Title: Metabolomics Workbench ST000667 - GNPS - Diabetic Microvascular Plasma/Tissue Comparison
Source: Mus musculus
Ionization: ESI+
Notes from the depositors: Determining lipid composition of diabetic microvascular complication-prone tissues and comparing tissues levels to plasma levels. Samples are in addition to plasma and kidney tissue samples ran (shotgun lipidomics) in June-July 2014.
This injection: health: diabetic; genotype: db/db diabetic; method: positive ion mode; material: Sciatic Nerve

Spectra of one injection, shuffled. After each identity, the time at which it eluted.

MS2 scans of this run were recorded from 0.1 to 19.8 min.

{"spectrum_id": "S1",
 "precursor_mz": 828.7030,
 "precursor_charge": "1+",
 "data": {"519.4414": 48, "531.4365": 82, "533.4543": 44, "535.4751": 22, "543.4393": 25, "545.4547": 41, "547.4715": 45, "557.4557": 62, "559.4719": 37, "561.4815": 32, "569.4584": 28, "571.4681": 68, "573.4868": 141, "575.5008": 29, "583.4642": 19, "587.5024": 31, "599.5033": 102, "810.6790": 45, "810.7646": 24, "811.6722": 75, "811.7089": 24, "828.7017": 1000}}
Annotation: Precursor ion composition C52H94NO6+; no structure assigned. Eluted at 9.7 min.
Peak assignments: 519.4414 = C33H59O4+; 533.4543 = C34H61O4+; 543.4393 = C35H59O4+; 545.4547 = C35H61O4+; 547.4715 = C35H63O4+; 557.4557 = C36H61O4+; 559.4719 = C36H63O4+; 569.4584 = C37H61O4+; 573.4868 = C37H65O4+; 575.5008 = C37H67O4+; 583.4642 = C37H61NO4+•; 587.5024 = C38H67O4+; 599.5033 = C39H67O4+; 810.6790 = C52H90O6+•; 811.7089 = C52H93NO5+•; 828.7017 = C52H94NO6+ (precursor)

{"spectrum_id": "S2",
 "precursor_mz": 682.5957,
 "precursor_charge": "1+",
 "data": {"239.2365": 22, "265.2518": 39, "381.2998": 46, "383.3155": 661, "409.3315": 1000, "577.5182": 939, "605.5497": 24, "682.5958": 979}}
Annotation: C41H80NO6+; most likely C41H76O6 as [M+NH4]+. No structure assigned. (p = 0.99). Eluted at 8.9 min.
Peak assignments: 381.2998 = C23H41O4+; 383.3155 = C23H43O4+; 409.3315 = C25H45O4+; 577.5182 = C37H69O4+; 682.5958 = C41H80NO6+ (precursor)

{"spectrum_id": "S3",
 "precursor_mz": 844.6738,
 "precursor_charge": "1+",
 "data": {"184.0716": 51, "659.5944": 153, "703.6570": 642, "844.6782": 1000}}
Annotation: Composition C48H95NO8P+; not identified further. Class: Glycerophospholipids. (p = 1.00). Eluted at 9.1 min.
Peak assignments: 659.5944 = C43H79O4+; 703.6570 = C46H87O4+; 844.6782 = C48H95NO8P+ (precursor)

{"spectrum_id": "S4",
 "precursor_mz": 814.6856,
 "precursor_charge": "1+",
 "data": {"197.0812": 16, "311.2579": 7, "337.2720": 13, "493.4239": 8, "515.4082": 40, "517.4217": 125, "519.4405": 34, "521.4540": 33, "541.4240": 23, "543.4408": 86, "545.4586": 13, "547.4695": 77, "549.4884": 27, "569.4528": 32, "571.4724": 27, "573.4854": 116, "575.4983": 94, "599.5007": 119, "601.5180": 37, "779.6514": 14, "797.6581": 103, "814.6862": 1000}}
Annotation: Precursor ion composition C51H92NO6+; no structure assigned. Eluted at 9.6 min.
Peak assignments: 197.0812 = C10H13O4+; 311.2579 = C19H35O3+; 337.2720 = C21H37O3+; 493.4239 = C31H57O4+; 515.4082 = C33H55O4+; 519.4405 = C33H59O4+; 521.4540 = C33H61O4+; 541.4240 = C35H57O4+; 543.4408 = C35H59O4+; 545.4586 = C35H61O4+; 547.4695 = C35H63O4+; 549.4884 = C35H65O4+; 571.4724 = C37H63O4+; 573.4854 = C37H65O4+; 599.5007 = C39H67O4+; 601.5180 = C39H69O4+; 779.6514 = C51H87O5+ (H2O + NH3 lost); 814.6862 = C51H92NO6+ (precursor)

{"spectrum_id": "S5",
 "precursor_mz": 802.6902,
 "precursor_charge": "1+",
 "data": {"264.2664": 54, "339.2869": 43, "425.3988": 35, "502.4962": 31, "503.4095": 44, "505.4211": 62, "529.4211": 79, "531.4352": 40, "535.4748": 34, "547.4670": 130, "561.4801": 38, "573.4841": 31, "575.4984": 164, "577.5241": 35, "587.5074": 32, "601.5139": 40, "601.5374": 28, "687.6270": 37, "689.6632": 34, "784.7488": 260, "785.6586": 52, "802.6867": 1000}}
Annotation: [M+NH4]+ of TG 47:4, C50H88O6 (rule-based lipid annotation). Eluted at 9.7 min.
Peak assignments: 425.3988 = C27H53O3+; 502.4962 = C34H64NO+; 503.4095 = C32H55O4+; 535.4748 = C34H63O4+; 587.5074 = C38H67O4+; 601.5374 = C36H73O6+; 687.6270 = C45H83O4+; 689.6632 = C49H85O+; 802.6867 = C50H92NO6+ (precursor)

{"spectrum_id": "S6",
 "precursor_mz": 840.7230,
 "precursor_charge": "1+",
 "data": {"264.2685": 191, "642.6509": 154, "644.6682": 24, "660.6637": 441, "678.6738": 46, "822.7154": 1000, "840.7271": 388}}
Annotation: C50H98NO8+; most likely C50H97NO8 as [M+H]+. No structure assigned. Class: Sphingolipids. (p = 0.99). Eluted at 8.9 min.
Peak assignments: 264.2685 = C18H34N+; 660.6637 = C44H86NO2+; 678.6738 = C44H88NO3+; 822.7154 = C50H96NO7+ (H2O lost); 840.7271 = C50H98NO8+ (precursor)

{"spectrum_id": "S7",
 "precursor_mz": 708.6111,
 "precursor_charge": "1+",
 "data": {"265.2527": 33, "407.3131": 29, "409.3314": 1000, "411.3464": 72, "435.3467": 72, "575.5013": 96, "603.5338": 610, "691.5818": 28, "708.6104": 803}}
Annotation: C43H82NO6+; most likely C43H78O6 as [M+NH4]+. No structure assigned. Class: Glycerolipids. (p = 0.98). Eluted at 9.0 min.
Peak assignments: 409.3314 = C25H45O4+; 411.3464 = C25H47O4+; 435.3467 = C27H47O4+; 575.5013 = C37H67O4+; 603.5338 = C39H71O4+; 708.6104 = C43H82NO6+ (precursor)

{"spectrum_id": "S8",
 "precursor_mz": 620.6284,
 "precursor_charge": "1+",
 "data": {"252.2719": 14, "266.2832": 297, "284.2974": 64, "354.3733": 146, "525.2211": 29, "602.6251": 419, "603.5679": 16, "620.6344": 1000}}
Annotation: Composition C41H82NO2+; not identified further. (p = 1.00). Eluted at 8.9 min.
Candidates for C41H81NO2 [M+H]+, with the chance of each: CCCCCCCCCCCCCC=CC(O)C(C)NC(=O)CCCCCCCCCCCCCCCCCCCCCC (in silico): 0.21; not listed: 0.79
Peak assignments: 266.2832 = C18H36N+; 354.3733 = C23H48NO+; 602.6251 = C41H80NO+ (H2O lost); 620.6344 = C41H82NO2+ (precursor)

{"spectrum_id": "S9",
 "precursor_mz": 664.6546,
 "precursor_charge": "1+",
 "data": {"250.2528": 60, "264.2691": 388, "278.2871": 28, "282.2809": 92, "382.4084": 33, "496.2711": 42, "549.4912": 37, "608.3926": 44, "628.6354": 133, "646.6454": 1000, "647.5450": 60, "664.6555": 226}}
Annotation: ceramide; Cer 18:1;O2/25:0; C43H85NO3; [M+H]+. Eluted at 9.2 min.
Peak assignments: 250.2528 = C17H32N+; 264.2691 = C18H34N+; 282.2809 = C18H36NO+; 664.6555 = C43H86NO3+ (precursor)

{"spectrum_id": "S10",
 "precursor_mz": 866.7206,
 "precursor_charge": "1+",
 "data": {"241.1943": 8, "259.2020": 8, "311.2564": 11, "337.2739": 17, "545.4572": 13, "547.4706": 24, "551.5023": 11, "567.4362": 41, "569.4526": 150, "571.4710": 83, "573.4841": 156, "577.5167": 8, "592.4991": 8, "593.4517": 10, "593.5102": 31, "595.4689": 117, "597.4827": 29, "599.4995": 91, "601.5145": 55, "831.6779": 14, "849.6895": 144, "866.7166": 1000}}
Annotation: Precursor ion composition C55H96NO6+; no structure assigned. Eluted at 9.7 min.
Peak assignments: 241.1943 = C18H25+; 311.2564 = C19H35O3+; 337.2739 = C21H37O3+; 545.4572 = C35H61O4+; 547.4706 = C35H63O4+; 551.5023 = C35H67O4+; 571.4710 = C37H63O4+; 577.5167 = C37H69O4+; 595.4689 = C39H63O4+; 866.7166 = C55H96NO6+ (precursor)

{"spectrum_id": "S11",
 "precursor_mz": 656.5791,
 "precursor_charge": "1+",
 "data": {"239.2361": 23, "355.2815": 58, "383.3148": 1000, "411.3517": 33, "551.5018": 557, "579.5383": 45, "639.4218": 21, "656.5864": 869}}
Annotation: C39H78NO6+; most likely C39H74O6 as [M+NH4]+. No structure assigned. Class: Glycerolipids. (p = 0.99). Eluted at 8.9 min.
Peak assignments: 383.3148 = C23H43O4+; 551.5018 = C35H67O4+; 579.5383 = C37H71O4+ (C2H7NO2 lost); 656.5864 = C39H78NO6+ (precursor)

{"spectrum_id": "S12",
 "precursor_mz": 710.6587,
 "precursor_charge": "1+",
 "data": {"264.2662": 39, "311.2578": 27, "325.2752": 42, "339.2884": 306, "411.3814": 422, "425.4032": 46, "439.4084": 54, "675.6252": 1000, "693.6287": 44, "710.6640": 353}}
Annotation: Head-group and chain ions give diacylglycerol: DG 18:1_23:0, C44H84O5, [M+NH4]+. Chain lengths come from the fragments; sn-positions and double-bond positions are open. Eluted at 9.6 min.
Peak assignments: 325.2752 = C20H37O3+; 339.2884 = C21H39O3+; 411.3814 = C26H51O3+; 675.6252 = C44H83O4+ (H2O + NH3 lost); 710.6640 = C44H88NO5+ (precursor)

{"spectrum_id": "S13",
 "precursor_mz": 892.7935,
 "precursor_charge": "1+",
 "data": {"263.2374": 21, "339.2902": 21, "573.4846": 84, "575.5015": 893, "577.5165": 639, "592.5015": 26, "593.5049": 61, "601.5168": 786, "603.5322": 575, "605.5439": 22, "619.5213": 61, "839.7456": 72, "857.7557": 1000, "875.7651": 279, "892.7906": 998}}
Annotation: C55H106NO7+; most likely C55H102O7 as [M+NH4]+. No structure assigned. Class: Glycerolipids. (p = 0.99). Eluted at 9.5 min.
Peak assignments: 575.5015 = C37H67O4+; 577.5165 = C37H69O4+; 603.5322 = C39H71O4+; 839.7456 = C55H99O5+ (2 H2O + NH3 lost); 857.7557 = C55H101O6+ (H2O + NH3 lost); 875.7651 = C55H103O7+ (NH3 lost); 892.7906 = C55H106NO7+ (precursor)

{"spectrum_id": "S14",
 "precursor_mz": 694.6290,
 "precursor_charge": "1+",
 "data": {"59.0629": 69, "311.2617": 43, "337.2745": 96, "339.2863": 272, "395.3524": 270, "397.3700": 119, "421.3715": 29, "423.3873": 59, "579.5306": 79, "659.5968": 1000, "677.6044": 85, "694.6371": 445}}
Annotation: C43H84NO5+; most likely C43H80O5 as [M+NH4]+. No structure assigned. Class: Glycerolipids. (p = 0.98). Eluted at 9.0 min.
Peak assignments: 337.2745 = C21H37O3+; 395.3524 = C25H47O3+; 397.3700 = C25H49O3+; 659.5968 = C43H79O4+ (H2O + NH3 lost); 677.6044 = C43H81O5+ (NH3 lost); 694.6371 = C43H84NO5+ (precursor)

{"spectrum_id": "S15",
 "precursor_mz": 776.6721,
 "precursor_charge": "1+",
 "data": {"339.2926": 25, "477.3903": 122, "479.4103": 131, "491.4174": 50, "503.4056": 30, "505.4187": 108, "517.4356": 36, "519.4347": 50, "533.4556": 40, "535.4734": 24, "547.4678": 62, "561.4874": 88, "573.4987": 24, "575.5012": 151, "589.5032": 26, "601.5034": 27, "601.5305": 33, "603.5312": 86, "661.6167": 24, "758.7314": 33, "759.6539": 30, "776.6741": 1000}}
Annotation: Composition C48H90NO6+; not identified further. Class: Glycerolipids. (p = 0.97). Eluted at 9.6 min.
Peak assignments: 339.2926 = C24H37N+•; 479.4103 = C30H55O4+; 533.4556 = C34H61O4+; 535.4734 = C34H63O4+; 561.4874 = C36H65O4+; 575.5012 = C37H67O4+; 589.5032 = C37H67NO4+•; 601.5034 = C38H67NO4+•; 759.6539 = C48H87O6+ (NH3 lost); 776.6741 = C48H90NO6+ (precursor)

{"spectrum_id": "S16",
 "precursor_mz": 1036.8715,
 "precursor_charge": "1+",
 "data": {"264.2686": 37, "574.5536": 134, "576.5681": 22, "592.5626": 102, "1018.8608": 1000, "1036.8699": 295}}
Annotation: C62H118NO10+; most likely C62H117NO10 as [M+H]+. No structure assigned. Class: Sphingolipids. (p = 0.98). Eluted at 9.6 min.
Candidates for C62H117NO10 [M+H]+, with the chance of each: CCCCCCC=CCCCCCCCCCC(=O)OC1C(OCC(NC(=O)C(O)CCCCCCCCCCCCCCCCCC)C(O)C=CCCCCCCCCCCCCC)OC(CO)C(O)C1O: 0.30; CCCCCCC=CCCCCCCCCCC(=O)OC1C(OCC(NC(=O)C(O)CCCCCCCCCCCCCCCCCCCC)C(O)C=CCCCCCCCCCCC)OC(CO)C(O)C1O: 0.05; not listed: 0.65
Peak assignments: 574.5536 = C38H72NO2+; 1018.8608 = C62H116NO9+ (H2O lost); 1036.8699 = C62H118NO10+ (precursor)

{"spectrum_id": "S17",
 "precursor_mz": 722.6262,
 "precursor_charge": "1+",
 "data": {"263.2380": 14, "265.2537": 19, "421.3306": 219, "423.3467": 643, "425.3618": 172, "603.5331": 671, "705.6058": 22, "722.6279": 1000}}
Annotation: C44H84NO6+; most likely C44H80O6 as [M+NH4]+. No structure assigned. Class: Glycerolipids. (p = 0.99). Eluted at 9.2 min.
Peak assignments: 421.3306 = C26H45O4+; 423.3467 = C26H47O4+; 425.3618 = C26H49O4+; 603.5331 = C39H71O4+; 722.6279 = C44H84NO6+ (precursor)

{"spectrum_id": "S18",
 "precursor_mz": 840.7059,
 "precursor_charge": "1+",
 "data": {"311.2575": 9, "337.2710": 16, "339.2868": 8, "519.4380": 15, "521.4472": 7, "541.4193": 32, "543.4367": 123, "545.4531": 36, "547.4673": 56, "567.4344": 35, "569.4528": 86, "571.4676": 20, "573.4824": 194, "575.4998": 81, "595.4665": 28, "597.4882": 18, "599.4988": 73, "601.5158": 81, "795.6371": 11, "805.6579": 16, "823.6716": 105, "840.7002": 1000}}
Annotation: Formula only (level 4): ion C53H94NO6+; adduct uncertain. Eluted at 9.7 min.
Peak assignments: 311.2575 = C19H35O3+; 519.4380 = C33H59O4+; 597.4882 = C39H65O4+; 601.5158 = C39H69O4+; 840.7002 = C53H94NO6+ (precursor)

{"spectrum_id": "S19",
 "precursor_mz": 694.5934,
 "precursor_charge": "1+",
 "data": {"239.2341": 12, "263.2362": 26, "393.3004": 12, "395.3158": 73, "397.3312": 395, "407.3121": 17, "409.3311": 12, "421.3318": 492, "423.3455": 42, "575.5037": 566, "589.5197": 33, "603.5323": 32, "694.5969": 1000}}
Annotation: C42H80NO6+; most likely C42H76O6 as [M+NH4]+. No structure assigned. Class: Glycerolipids. (p = 0.97). Eluted at 8.8 min.
Peak assignments: 263.2362 = C18H31O+; 395.3158 = C24H43O4+; 397.3312 = C24H45O4+; 421.3318 = C26H45O4+; 423.3455 = C26H47O4+; 575.5037 = C37H67O4+; 589.5197 = C38H69O4+; 603.5323 = C39H71O4+ (C3H9NO2 lost); 694.5969 = C42H80NO6+ (precursor)

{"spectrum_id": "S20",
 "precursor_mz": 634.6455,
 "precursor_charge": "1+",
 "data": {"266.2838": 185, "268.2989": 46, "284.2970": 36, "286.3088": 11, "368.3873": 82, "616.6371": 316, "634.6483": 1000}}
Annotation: Composition C42H84NO2+; not identified further. (p = 1.00). Eluted at 9.0 min.
Peak assignments: 266.2838 = C18H36N+; 268.2989 = C18H38N+; 284.2970 = C18H38NO+; 368.3873 = C24H50NO+; 616.6371 = C42H82NO+ (H2O lost); 634.6483 = C42H84NO2+ (precursor)

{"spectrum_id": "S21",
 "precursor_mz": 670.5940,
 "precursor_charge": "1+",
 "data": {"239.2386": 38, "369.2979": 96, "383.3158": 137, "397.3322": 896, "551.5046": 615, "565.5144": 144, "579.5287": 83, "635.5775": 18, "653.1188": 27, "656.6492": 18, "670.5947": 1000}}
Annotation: C40H80NO6+; most likely C40H76O6 as [M+NH4]+. No structure assigned. Class: Glycerolipids. (p = 0.97). Eluted at 9.1 min.
Peak assignments: 239.2386 = C16H31O+; 369.2979 = C22H41O4+; 383.3158 = C23H43O4+; 397.3322 = C24H45O4+; 551.5046 = C35H67O4+; 670.5947 = C40H80NO6+ (precursor)
